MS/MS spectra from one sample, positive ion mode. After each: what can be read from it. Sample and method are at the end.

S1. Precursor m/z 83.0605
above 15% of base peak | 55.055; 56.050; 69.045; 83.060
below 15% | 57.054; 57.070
C4H7N2+; most likely C4H6N2 as [M+H]+. No structure assigned. Retention 3 s.
Peak formulas, by exact mass: 56.050 = C3H6N+ loss of HCN; 69.045 = C3H5N2+ loss of CH2; 83.060 = C4H7N2+ (precursor)

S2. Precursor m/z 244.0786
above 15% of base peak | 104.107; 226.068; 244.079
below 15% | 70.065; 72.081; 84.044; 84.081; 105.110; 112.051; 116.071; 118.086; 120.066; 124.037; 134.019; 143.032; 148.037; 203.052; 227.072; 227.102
C8H15NNaO6+; most likely C8H15NO6 as [M+Na]+. No structure assigned. Likely class: Organooxygen compounds. Retention 18 s.
Peak formulas, by exact mass: 70.065 = C4H8N+ loss of C4H7NaO6; 72.081 = C4H10N+ loss of C4H5NaO6; 84.044 = C4H6NO+ loss of C4H9NaO5; 84.081 = C5H10N+ loss of C3H5NaO6; 104.107 = C5H14NO+ loss of C3HNaO5; 116.071 = C5H10NO2+ loss of C3H5NaO4; 118.086 = C5H12NO2+ loss of C3H3NaO4; 120.066 = C4H10NO3+ loss of C4H5NaO3; 124.037 = C4H7NNaO2+ loss of C4H8O4; 143.032 = C4H8NaO4+ loss of C4H7NO2; 226.068 = C8H13NNaO5+ loss of H2O; 244.079 = C8H15NNaO6+ (precursor)
Ranked candidates for C8H15NO6 [M+Na]+: 9% C=C(O)NC1C(O)OC(CO)C(O)C1O; 4% N-Acetyl-D-Mannosamine, CC(=O)NC(C=O)C(O)C(O)C(O)CO; 87% other

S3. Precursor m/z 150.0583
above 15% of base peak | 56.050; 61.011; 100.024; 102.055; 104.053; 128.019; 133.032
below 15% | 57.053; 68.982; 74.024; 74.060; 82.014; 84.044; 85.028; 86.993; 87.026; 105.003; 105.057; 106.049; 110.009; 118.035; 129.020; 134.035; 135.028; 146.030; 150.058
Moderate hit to Methionine, CSCCC(N)C(=O)O; C5H11NO2S as [M+H]+. The formula is firmer than the structure. Retention 23 s.
Peak formulas, by exact mass: 56.050 = C3H6N+ loss of C2H6O2S; 61.011 = C2H5S+ loss of C3H7NO2; 74.024 = C2H4NO2+ loss of C3H8S; 74.060 = C3H8NO+ loss of C2H4OS; 84.044 = C4H6NO+ loss of CH6OS; 85.028 = C4H5O2+ loss of CH7NS; 87.026 = C4H7S+ loss of CH5NO2; 102.055 = C4H8NO2+ loss of CH4S; 104.053 = C4H10NS+ loss of CH2O2; 133.032 = C5H9O2S+ loss of NH3; 150.058 = C5H12NO2S+ (precursor)

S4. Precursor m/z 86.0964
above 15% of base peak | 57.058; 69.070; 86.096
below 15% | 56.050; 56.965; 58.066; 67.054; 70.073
Ion formula C5H12N+; adduct and structure open. Retention 27 s.
Peak formulas, by exact mass: 56.050 = C3H6N+ loss of C2H6; 58.066 = C3H8N+ loss of C2H4; 69.070 = C5H9+ loss of NH3; 86.096 = C5H12N+ (precursor)

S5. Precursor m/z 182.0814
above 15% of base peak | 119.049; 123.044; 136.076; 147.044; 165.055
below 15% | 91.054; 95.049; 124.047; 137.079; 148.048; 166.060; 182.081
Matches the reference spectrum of Tyrosine. Formula C9H11NO3, ion [M+H]+, structure NC(Cc1ccc(O)cc1)C(=O)O. Stereochemistry is not determined. Class: Organic acids and derivatives > Carboxylic acids and derivatives. Retention 29 s.
Peak formulas, by exact mass: 91.054 = C7H7+ loss of C2H5NO3; 95.049 = C6H7O+ loss of C3H5NO2; 119.049 = C8H7O+ loss of CH5NO2; 123.044 = C7H7O2+ loss of C2H5NO; 136.076 = C8H10NO+ loss of CH2O2; 147.044 = C9H7O2+ loss of H2O + NH3; 165.055 = C9H9O3+ loss of NH3; 182.081 = C9H12NO3+ (precursor)

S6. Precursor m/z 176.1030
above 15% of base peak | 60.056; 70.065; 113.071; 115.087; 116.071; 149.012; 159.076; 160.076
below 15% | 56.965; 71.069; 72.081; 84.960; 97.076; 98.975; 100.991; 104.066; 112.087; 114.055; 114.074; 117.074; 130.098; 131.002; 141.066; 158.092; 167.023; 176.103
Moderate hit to Citrulline, NC(=O)NCCCC(N)C(=O)O; C6H13N3O3 as [M+H]+. The formula is firmer than the structure. Retention 30 s.
Peak formulas, by exact mass: 70.065 = C4H8N+ loss of C2H6N2O3; 97.076 = C5H9N2+ loss of CH5NO3; 113.071 = C5H9N2O+ loss of CH5NO2; 114.055 = C5H8NO2+ loss of CH6N2O; 115.087 = C5H11N2O+ loss of CH3NO2; 116.071 = C5H10NO2+ loss of CH4N2O; 130.098 = C5H12N3O+ loss of CH2O2; 141.066 = C6H9N2O2+ loss of H2O + NH3; 159.076 = C6H11N2O3+ loss of NH3; 176.103 = C6H14N3O3+ (precursor)

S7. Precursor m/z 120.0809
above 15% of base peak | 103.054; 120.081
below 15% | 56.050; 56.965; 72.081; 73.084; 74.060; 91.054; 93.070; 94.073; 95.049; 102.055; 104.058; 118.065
Ion formula C8H10N+; adduct and structure open. Retention 31 s.
Peak formulas, by exact mass: 56.050 = C3H6N+ loss of C5H4; 91.054 = C7H7+ loss of CH3N; 93.070 = C7H9+ loss of HCN; 103.054 = C8H7+ loss of NH3; 120.081 = C8H10N+ (precursor)

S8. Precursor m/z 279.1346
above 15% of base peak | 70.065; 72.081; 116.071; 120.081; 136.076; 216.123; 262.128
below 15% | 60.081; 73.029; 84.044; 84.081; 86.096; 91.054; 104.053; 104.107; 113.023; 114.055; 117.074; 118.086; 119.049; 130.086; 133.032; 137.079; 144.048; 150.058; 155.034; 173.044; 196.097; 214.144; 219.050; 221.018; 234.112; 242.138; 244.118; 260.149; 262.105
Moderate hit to tyrosyl-proline, NC(Cc1ccc(O)cc1)C(=O)N1CCCC1C(=O)O; C14H18N2O4 as [M+H]+. The formula is firmer than the structure. (Carboxylic acids and derivatives). Retention 34 s.
Peak formulas, by exact mass: 70.065 = C4H8N+; 72.081 = C4H10N+; 84.044 = C4H6NO+ loss of C10H13NO3; 84.081 = C5H10N+ loss of C9H9NO4; 86.096 = C5H12N+ loss of C9H7NO4; 91.054 = C7H7+ loss of C7H12N2O4; 114.055 = C5H8NO2+ loss of C9H11NO2; 116.071 = C5H10NO2+ loss of C9H9NO2; 119.049 = C8H7O+ loss of C6H12N2O3; 120.081 = C8H10N+ loss of C6H9NO4; 136.076 = C8H10NO+ loss of C6H9NO3; 234.112 = C13H16NO3+ loss of CH3NO; 262.105 = C14H16NO4+ loss of NH3

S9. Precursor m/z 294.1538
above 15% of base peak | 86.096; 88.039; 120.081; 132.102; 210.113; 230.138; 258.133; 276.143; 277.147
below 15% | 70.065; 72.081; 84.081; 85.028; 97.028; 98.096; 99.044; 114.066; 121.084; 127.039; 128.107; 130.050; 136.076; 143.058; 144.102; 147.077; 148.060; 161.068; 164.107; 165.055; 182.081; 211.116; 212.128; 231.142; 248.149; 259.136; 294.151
C12H24NO7+; most likely C12H23NO7 as [M+H]+. No structure assigned. Likely class: Carboxylic acids and derivatives. Retention 35 s.
Peak formulas, by exact mass: 85.028 = C4H5O2+; 86.096 = C5H12N+; 88.039 = C3H6NO2+; 97.028 = C5H5O2+ loss of C7H19NO5; 98.096 = C6H12N+ loss of C6H12O7; 120.081 = C8H10N+ loss of C4H14O7; 127.039 = C6H7O3+ loss of C6H17NO4; 128.107 = C7H14NO+ loss of C5H10O6; 132.102 = C6H14NO2+ loss of C6H10O5; 136.076 = C8H10NO+ loss of C4H14O6; 144.102 = C7H14NO2+ loss of C5H10O5; 148.060 = C5H10NO4+ loss of C7H14O3; 164.107 = C10H14NO+ loss of C2H10O6; 182.081 = C9H12NO3+ loss of C3H12O4; 210.113 = C11H16NO3+ loss of CH8O4; 212.128 = C11H18NO3+ loss of CH6O4; 230.138 = C11H20NO4+ loss of CH2O2 + H2O; 248.149 = C11H22NO5+ loss of CH2O2; 258.133 = C12H20NO5+ loss of 2 H2O; 276.143 = C12H22NO6+ loss of H2O
Ranked candidates for C12H23NO7 [M+H]+: 7% CC(C)CC(NC(C=O)C(O)C(O)C(O)CO)C(=O)O; 6% CC(C)CC(NCC(=O)C(O)C(O)C(O)CO)C(=O)O; 87% other

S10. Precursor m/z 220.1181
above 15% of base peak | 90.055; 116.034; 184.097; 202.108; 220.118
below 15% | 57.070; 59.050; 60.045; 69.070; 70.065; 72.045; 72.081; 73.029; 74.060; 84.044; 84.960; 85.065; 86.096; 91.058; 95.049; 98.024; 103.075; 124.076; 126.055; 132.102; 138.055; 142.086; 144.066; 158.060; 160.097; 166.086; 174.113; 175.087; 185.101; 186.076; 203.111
[M+H]+, C9H17NO5, CC(C)(CO)C(O)C(=O)NCCC(=O)O, pantothenic acid [level 2]. Class: Organic oxygen compounds > Organooxygen compounds. Retention 35 s.
Peak formulas, by exact mass: 57.070 = C4H9+ loss of C5H9NO5; 59.050 = C3H7O+ loss of C6H11NO4; 69.070 = C5H9+ loss of C4H9NO5; 72.045 = C3H6NO+ loss of C6H12O4; 73.029 = C3H5O2+ loss of C6H13NO3; 85.065 = C5H9O+ loss of C4H9NO4; 86.096 = C5H12N+ loss of C4H6O5; 90.055 = C3H8NO2+ loss of C6H10O3; 95.049 = C6H7O+ loss of C3H11NO4; 98.024 = C4H4NO2+ loss of C5H14O3; 103.075 = C5H11O2+ (piece *C(O)C(C)(C)CO); 116.034 = C4H6NO3+ (piece *C(=O)NCCC(=O)O); 124.076 = C7H10NO+ loss of C2H8O4; 142.086 = C7H12NO2+ loss of C2H6O3; 160.097 = C7H14NO3+ (piece *CNC(=O)C(O)C(C)(C)CO); 166.086 = C9H12NO2+ loss of 3 H2O; 174.113 = C8H16NO3+ loss of CH2O2; 184.097 = C9H14NO3+ loss of 2 H2O; 202.108 = C9H16NO4+ loss of H2O; 220.118 = C9H18NO5+ (precursor)

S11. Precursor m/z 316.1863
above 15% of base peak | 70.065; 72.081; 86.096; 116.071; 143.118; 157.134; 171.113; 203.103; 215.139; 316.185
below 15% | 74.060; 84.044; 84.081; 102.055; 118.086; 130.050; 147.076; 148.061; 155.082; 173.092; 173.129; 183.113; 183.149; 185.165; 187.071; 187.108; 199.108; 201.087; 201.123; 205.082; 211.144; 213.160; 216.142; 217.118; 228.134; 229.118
C14H26N3O5+; most likely C14H25N3O5 as [M+H]+. No structure assigned. Retention 36 s.
Peak formulas, by exact mass: 70.065 = C4H8N+; 72.081 = C4H10N+; 74.060 = C3H8NO+; 84.044 = C4H6NO+; 84.081 = C5H10N+; 86.096 = C5H12N+; 102.055 = C4H8NO2+; 116.071 = C5H10NO2+; 118.086 = C5H12NO2+ loss of C9H14N2O3; 130.050 = C5H8NO3+ loss of C9H18N2O2; 143.118 = C7H15N2O+ loss of C7H11NO4; 147.076 = C5H11N2O3+ loss of C9H15NO2; 148.061 = C5H10NO4+ loss of C9H16N2O; 155.082 = C7H11N2O2+ loss of C7H15NO3; 157.134 = C8H17N2O+ loss of C6H9NO4; 171.113 = C8H15N2O2+ loss of C6H11NO3; 173.092 = C7H13N2O3+ loss of C7H13NO2; 173.129 = C8H17N2O2+ loss of C6H9NO3; 183.113 = C9H15N2O2+ loss of C5H11NO3; 183.149 = C10H19N2O+ loss of C4H7NO4; 185.165 = C10H21N2O+ loss of C4H5NO4; 187.071 = C7H11N2O4+ loss of C7H15NO; 187.108 = C8H15N2O3+ loss of C6H11NO2; 199.108 = C9H15N2O3+ loss of C5H11NO2; 201.087 = C8H13N2O4+ loss of C6H13NO; 201.123 = C9H17N2O3+ loss of C5H9NO2; 203.103 = C8H15N2O4+ loss of C6H11NO; 205.082 = C7H13N2O5+ loss of C7H13N; 211.144 = C11H19N2O2+ loss of C3H7NO3; 213.160 = C11H21N2O2+ loss of C3H5NO3; 215.139 = C10H19N2O3+ loss of C4H7NO2; 217.118 = C9H17N2O4+ loss of C5H9NO; 228.134 = C10H18N3O3+ loss of C4H8O2; 229.118 = C10H17N2O4+ loss of C4H9NO; 316.185 = C14H26N3O5+ (precursor)

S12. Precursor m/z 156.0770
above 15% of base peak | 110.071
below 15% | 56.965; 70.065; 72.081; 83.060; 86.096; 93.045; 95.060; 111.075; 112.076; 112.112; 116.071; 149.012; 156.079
Ion formula C6H10N3O2+; adduct and structure open. Likely class: Carboxylic acids and derivatives. May be an in-source fragment. Retention 39 s.
Peak formulas, by exact mass: 70.065 = C4H8N+ loss of C2H2N2O2; 95.060 = C5H7N2+ loss of CH3NO2; 110.071 = C5H8N3+ loss of CH2O2; 156.079 = C6H10N3O2+ (precursor)

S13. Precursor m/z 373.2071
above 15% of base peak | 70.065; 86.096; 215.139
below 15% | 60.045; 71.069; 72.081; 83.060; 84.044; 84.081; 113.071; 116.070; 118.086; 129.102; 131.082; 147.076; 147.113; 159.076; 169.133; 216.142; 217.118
C16H29N4O6+; most likely C16H28N4O6 as [M+H]+. No structure assigned. Retention 40 s.
Peak formulas, by exact mass: 70.065 = C4H8N+; 72.081 = C4H10N+; 86.096 = C5H12N+; 129.102 = C6H13N2O+; 131.082 = C5H11N2O2+; 159.076 = C6H11N2O3+; 215.139 = C10H19N2O3+ loss of C6H10N2O3; 217.118 = C9H17N2O4+ loss of C7H12N2O2
Ranked candidates for C16H28N4O6 [M+H]+: 6% CC(NC(=O)C(N)CO)C(=O)N1CCCC1C(=O)NC(C(=O)O)C(C)C (in silico); 6% CC(N)C(=O)NC(CO)C(=O)N1CCCC1C(=O)NC(C(=O)O)C(C)C (in silico); 88% other

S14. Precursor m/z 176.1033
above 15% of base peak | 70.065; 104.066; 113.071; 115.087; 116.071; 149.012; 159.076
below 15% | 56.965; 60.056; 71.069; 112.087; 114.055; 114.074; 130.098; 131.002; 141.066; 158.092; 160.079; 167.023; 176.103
Putatively Citrulline (C6H13N3O3, [M+H]+): NC(=O)NCCCC(N)C(=O)O. Compound class: Organic acids and derivatives > Carboxylic acids and derivatives. Retention 40 s.
Peak formulas, by exact mass: 70.065 = C4H8N+ loss of C2H6N2O3; 113.071 = C5H9N2O+ loss of CH5NO2; 114.055 = C5H8NO2+ loss of CH6N2O; 115.087 = C5H11N2O+ loss of CH3NO2; 116.071 = C5H10NO2+ (piece *CCCC(N)C(=O)O); 130.098 = C5H12N3O+ loss of CH2O2; 141.066 = C6H9N2O2+ loss of H2O + NH3; 159.076 = C6H11N2O3+ loss of NH3; 176.103 = C6H14N3O3+ (precursor)

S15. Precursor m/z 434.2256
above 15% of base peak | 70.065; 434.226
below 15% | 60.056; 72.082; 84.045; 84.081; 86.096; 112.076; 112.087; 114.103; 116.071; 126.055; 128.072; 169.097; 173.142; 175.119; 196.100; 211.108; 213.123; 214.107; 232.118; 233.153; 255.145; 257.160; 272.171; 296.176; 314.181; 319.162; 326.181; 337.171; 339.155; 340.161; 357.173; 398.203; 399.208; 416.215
C17H32N5O8+; most likely C17H31N5O8 as [M+H]+. No structure assigned. Likely class: Carboxylic acids and derivatives. Retention 43 s.
Peak formulas, by exact mass: 70.065 = C4H8N+; 72.082 = C4H10N+; 84.045 = C4H6NO+; 84.081 = C5H10N+; 86.096 = C5H12N+; 112.076 = C6H10NO+; 112.087 = C5H10N3+; 114.103 = C5H12N3+; 116.071 = C5H10NO2+; 126.055 = C6H8NO2+; 169.097 = C8H13N2O2+; 175.119 = C6H15N4O2+; 211.108 = C10H15N2O3+; 213.123 = C10H17N2O3+; 257.160 = C11H21N4O3+ loss of C6H11NO5; 272.171 = C11H22N5O3+ loss of C6H10O5; 319.162 = C12H23N4O6+ loss of C5H9NO2; 337.171 = C12H25N4O7+ loss of C5H7NO; 339.155 = C16H23N2O6+ loss of CH9N3O2; 398.203 = C17H28N5O6+ loss of 2 H2O; 416.215 = C17H30N5O7+ loss of H2O; 434.226 = C17H32N5O8+ (precursor)

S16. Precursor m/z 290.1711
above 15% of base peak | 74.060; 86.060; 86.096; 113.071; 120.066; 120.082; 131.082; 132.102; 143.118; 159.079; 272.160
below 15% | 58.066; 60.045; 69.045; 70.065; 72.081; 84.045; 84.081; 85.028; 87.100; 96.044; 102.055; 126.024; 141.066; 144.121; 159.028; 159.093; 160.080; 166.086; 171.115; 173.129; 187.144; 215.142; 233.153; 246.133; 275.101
C12H24N3O5+; most likely C12H23N3O5 as [M+H]+. No structure assigned. Retention 43 s.
Peak formulas, by exact mass: 69.045 = C3H5N2+; 70.065 = C4H8N+; 72.081 = C4H10N+; 74.060 = C3H8NO+; 84.045 = C4H6NO+; 84.081 = C5H10N+; 86.060 = C4H8NO+; 86.096 = C5H12N+; 96.044 = C5H6NO+ loss of C7H18N2O4; 102.055 = C4H8NO2+ loss of C8H16N2O3; 113.071 = C5H9N2O+ loss of C7H15NO4; 120.066 = C4H10NO3+ loss of C8H14N2O2; 131.082 = C5H11N2O2+ loss of C7H13NO3; 132.102 = C6H14NO2+ loss of C6H10N2O3; 141.066 = C6H9N2O2+ loss of C6H15NO3; 143.118 = C7H15N2O+ loss of C5H9NO4; 159.028 = C6H7O5+ loss of C6H17N3; 166.086 = C9H12NO2+ loss of C3H12N2O3; 173.129 = C8H17N2O2+ loss of C4H7NO3; 272.160 = C12H22N3O4+ loss of H2O

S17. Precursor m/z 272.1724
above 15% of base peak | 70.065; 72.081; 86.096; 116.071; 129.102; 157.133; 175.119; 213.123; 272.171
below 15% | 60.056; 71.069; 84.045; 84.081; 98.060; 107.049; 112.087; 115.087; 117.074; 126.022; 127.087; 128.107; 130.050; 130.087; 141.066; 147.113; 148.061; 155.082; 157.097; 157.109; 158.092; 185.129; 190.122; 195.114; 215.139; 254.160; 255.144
Ion formula C11H22N5O3+; adduct and structure open. Likely class: Carboxylic acids and derivatives. Retention 44 s.
Peak formulas, by exact mass: 70.065 = C4H8N+; 72.081 = C4H10N+; 84.045 = C4H6NO+ loss of C7H16N4O2; 84.081 = C5H10N+ loss of C6H12N4O3; 86.096 = C5H12N+ loss of C6H10N4O3; 112.087 = C5H10N3+ loss of C6H12N2O3; 115.087 = C5H11N2O+ loss of C6H11N3O2; 116.071 = C5H10NO2+ loss of C6H12N4O; 127.087 = C6H11N2O+ loss of C5H11N3O2; 129.102 = C6H13N2O+ loss of C5H9N3O2; 130.087 = C6H12NO2+ loss of C5H10N4O; 141.066 = C6H9N2O2+ loss of C5H13N3O; 147.113 = C6H15N2O2+ loss of C5H7N3O; 155.082 = C7H11N2O2+ loss of C4H11N3O; 157.097 = C7H13N2O2+ loss of C4H9N3O; 157.109 = C6H13N4O+ loss of C5H9NO2; 157.133 = C8H17N2O+ loss of C3H5N3O2; 158.092 = C6H12N3O2+ loss of C5H10N2O; 175.119 = C6H15N4O2+ loss of C5H7NO; 185.129 = C9H17N2O2+ loss of C2H5N3O; 195.114 = C10H15N2O2+ loss of CH7N3O; 213.123 = C10H17N2O3+ loss of CH5N3; 215.139 = C10H19N2O3+ loss of CH3N3; 254.160 = C11H20N5O2+ loss of H2O; 255.144 = C11H19N4O3+ loss of NH3; 272.171 = C11H22N5O3+ (precursor)

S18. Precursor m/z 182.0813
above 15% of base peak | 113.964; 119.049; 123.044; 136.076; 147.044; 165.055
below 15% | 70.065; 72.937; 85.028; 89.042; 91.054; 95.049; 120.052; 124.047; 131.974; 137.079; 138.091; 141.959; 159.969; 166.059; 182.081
Formula C9H11NO3, ion [M+H]+. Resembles Tyrosine (NC(Cc1ccc(O)cc1)C(=O)O) but not peak for peak; possibly an isomer. Retention 50 s.
Peak formulas, by exact mass: 91.054 = C7H7+ loss of C2H5NO3; 95.049 = C6H7O+ loss of C3H5NO2; 119.049 = C8H7O+ loss of CH5NO2; 123.044 = C7H7O2+ loss of C2H5NO; 136.076 = C8H10NO+ loss of CH2O2; 147.044 = C9H7O2+ loss of H2O + NH3; 165.055 = C9H9O3+ loss of NH3; 182.081 = C9H12NO3+ (precursor)

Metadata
Species: Mus musculus
Mass spectrometer: Q-Exactive
Preparation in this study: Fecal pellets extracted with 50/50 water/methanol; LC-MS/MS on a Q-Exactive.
Genotype: LDLR knockout
Cage: 9
Setting: In chamber
Treatment: intermittent hypoxia (IHH)
Latitude and longitude as deposited: 32.84 N, 117.26 W
Medium: high-fat diet
Time: collection 7
Material: feces
Dose: 4 weeks
Extract: 50/50 water/methanol
Dataset: Mouse Fecal Metabolites
Accession: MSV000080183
